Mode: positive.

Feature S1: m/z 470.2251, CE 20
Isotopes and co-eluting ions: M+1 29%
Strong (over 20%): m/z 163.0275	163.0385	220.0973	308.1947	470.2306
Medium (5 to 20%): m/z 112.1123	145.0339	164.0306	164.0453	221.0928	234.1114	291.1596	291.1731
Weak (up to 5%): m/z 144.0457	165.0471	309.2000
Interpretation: Fragment formulas: 234.1114 C13H16NO3+, 221.0928 C11H13N2O3+, 220.0973 C12H14NO3+, 163.0385 C9H7O3+. [M+H]+ of C25H31N3O6: Di-caffeoyl-spermidine, O=C(C=Cc1ccc(O)c(O)c1)NCCCCNCCCNC(=O)C=Cc1ccc(O)c(O)c1, or an isomer much like it. Retention time: 0.2 min.
Candidates for C25H31N3O6 [M+H]+, with the chance of each: 0.42 Di-caffeoyl-spermidine, O=C(C=Cc1ccc(O)c(O)c1)NCCCCNCCCNC(=O)C=Cc1ccc(O)c(O)c1; 0.15 NCCCCN(CCCNC(=O)C=Cc1ccc(O)c(O)c1)C(=O)C=Cc1ccc(O)c(O)c1; 0.04 NCCCN(CCCCNC(=O)C=Cc1ccc(O)c(O)c1)C(=O)C=Cc1ccc(O)c(O)c1; 0.39 not listed

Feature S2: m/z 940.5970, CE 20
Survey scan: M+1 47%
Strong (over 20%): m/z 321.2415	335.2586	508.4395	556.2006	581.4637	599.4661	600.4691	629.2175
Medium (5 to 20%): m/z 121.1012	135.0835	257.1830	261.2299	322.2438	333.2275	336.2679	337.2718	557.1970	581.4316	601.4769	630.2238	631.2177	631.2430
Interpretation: Peaks explained: 599.4661 C38H63O5+, 335.2586 C21H35O3+, 321.2415 C20H33O3+. The ion is best explained as C50H86NO15+. Retention time: 3.4 min.

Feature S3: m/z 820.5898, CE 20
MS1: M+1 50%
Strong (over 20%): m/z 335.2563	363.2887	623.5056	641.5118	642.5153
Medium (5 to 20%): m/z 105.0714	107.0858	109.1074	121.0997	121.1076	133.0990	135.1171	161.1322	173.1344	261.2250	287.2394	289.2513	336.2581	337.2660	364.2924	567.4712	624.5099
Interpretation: Main product ions: 641.5118 C41H69O5+, 363.2887 C23H39O3+, 335.2563 C21H35O3+, 289.2513 C20H33O+. Fragments are those of a monogalactosyldiacylglycerol. Mass fits MGDG 18:3_20:3, C47H78O10, as [M+NH4]+. Retention time: 4.1 min.

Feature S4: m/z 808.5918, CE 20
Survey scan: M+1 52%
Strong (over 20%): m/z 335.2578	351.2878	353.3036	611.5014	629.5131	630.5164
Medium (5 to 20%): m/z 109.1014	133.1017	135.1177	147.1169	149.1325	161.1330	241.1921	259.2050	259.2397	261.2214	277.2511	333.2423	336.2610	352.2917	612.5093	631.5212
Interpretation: Fragments: 629.5131 C40H69O5+, 335.2578 C21H35O3+. monogalactosyldiacylglycerol; MGDG 37:5; C46H78O10; [M+NH4]+. Retention time: 4.2 min.

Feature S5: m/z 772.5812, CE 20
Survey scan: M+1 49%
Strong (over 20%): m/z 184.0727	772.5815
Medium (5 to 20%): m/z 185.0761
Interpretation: Ion formula C43H83NO8P+; adduct and structure open. Likely class: Glycerophospholipids. Retention time: 4.4 min.

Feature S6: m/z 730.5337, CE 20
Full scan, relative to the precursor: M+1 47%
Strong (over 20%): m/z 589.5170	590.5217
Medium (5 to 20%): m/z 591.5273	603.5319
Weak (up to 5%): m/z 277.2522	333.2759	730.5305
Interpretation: Fragments: 603.5319 C39H71O4+, 589.5170 C38H69O4+. PE 35:2, C40H76NO8P, [M+H]+; phosphatidylethanolamine by its class-specific fragments. Retention time: 4.4 min.

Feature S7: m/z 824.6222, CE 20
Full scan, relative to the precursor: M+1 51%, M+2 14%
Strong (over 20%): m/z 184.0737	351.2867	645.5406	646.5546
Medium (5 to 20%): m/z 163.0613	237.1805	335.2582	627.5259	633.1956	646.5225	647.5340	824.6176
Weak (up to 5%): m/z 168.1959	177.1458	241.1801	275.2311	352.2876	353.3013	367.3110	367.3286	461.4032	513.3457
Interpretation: Fragments: 646.5546 C44H72NO2+, 646.5225 C36H72NO8+. Formula only (level 4): ion C47H86NO10+; adduct uncertain. Retention time: 4.7 min.

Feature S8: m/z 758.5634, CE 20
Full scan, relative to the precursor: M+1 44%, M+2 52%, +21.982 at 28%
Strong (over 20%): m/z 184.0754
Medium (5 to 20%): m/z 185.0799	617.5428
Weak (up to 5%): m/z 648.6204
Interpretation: Ion formula C42H81NO8P+; adduct and structure open. Likely class: Glycerophospholipids. Retention time: 4.9 min.

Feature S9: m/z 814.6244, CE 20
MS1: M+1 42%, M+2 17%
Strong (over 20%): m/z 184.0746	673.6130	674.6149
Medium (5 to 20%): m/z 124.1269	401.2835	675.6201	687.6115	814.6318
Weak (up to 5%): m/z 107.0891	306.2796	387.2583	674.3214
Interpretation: Fragment formulas: 673.6130 C44H81O4+, 184.0746 C12H10NO+. Ion formula C46H89NO8P+; adduct and structure open. Likely class: Glycerophospholipids. Retention time: 5.8 min.

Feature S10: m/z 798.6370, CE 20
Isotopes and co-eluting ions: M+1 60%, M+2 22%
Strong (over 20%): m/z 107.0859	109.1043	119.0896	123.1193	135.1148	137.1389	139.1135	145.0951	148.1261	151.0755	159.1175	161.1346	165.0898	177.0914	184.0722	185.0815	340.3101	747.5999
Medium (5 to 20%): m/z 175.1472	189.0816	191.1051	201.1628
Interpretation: ether phosphatidylcholine; PC O-38:3; C46H88NO7P; [M+H]+. Retention time: 6.0 min.

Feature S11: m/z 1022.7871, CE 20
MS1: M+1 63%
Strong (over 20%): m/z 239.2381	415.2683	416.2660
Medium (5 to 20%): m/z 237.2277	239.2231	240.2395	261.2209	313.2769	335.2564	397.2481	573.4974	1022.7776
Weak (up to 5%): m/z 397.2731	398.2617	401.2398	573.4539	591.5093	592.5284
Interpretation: Peaks explained: 416.2660 C21H38NO7+, 415.2683 C22H39O7+, 335.2564 C21H35O3+, 239.2381 C16H31O+. Ion formula C59H108NO12+; adduct and structure open. Likely class: Organooxygen compounds. Retention time: 6.2 min.

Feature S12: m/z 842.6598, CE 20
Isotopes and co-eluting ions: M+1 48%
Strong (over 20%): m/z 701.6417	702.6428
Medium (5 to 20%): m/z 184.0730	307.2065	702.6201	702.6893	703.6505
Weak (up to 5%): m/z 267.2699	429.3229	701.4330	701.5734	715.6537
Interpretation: Fragment formulas: 701.6417 C46H85O4+, 307.2065 C22H27O+, 184.0730 C5H15NO4P+. Ion formula C48H93NO8P+; adduct and structure open. Likely class: Glycerophospholipids. Retention time: 6.3 min.

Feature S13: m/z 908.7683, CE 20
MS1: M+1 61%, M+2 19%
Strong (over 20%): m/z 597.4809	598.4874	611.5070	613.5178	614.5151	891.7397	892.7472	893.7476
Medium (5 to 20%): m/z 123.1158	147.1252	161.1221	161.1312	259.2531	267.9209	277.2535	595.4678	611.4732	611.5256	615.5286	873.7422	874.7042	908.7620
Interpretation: Assigned ions: 891.7397 C58H99O6+, 614.5151 C39H68NO4+, 613.5178 C40H69O4+, 611.5256 C37H71O6+, 611.5070 C40H67O4+, 277.2535 C19H33O+. Ion formula C58H102NO6+; adduct and structure open. Likely class: Glycerolipids. Retention time: 8.0 min.

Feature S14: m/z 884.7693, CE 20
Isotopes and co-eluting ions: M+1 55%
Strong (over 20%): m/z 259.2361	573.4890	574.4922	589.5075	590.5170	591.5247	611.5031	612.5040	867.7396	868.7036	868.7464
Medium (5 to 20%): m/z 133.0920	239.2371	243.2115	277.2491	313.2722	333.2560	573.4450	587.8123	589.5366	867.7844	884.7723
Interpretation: Peaks explained: 867.7396 C56H99O6+, 611.5031 C40H67O4+, 590.5170 C37H68NO4+, 573.4890 C37H65O4+. Ion formula C56H102NO6+; adduct and structure open. Likely class: Glycerolipids. Retention time: 8.2 min.

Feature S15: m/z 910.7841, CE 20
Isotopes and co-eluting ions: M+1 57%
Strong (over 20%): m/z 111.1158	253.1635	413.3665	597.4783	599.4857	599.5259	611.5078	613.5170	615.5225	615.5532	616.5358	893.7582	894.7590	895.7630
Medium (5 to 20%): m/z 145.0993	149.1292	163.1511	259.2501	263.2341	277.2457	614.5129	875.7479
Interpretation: Assigned ions: 894.7590 C57H100NO6+, 893.7582 C58H101O6+. Ion formula C58H104NO6+; adduct and structure open. Likely class: Glycerolipids. Retention time: 8.2 min.

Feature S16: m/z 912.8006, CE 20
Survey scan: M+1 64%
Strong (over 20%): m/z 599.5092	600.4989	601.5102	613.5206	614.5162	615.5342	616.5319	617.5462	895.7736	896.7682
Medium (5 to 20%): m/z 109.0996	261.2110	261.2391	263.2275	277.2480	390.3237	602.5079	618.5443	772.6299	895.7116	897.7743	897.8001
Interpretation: Peaks explained: 895.7736 C58H103O6+, 613.5206 C40H69O4+. Ion formula C58H106NO6+; adduct and structure open. Likely class: Glycerolipids. Retention time: 8.5 min.

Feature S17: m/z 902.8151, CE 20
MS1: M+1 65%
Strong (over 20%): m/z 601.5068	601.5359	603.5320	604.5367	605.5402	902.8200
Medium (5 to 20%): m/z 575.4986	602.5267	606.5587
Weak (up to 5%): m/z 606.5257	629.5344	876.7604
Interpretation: Ion formula C57H108NO6+; adduct and structure open. Likely class: Glycerolipids. Retention time: 9.0 min.

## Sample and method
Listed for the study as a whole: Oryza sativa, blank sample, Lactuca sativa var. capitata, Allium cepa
Acquired on: Waters Xevo G2 Q-Tof
This injection: growth med: soil (promix and vermiculite); tissue: leaf, stem; organism: Luffa aegyptiaca; cultivar: Futohetima
Data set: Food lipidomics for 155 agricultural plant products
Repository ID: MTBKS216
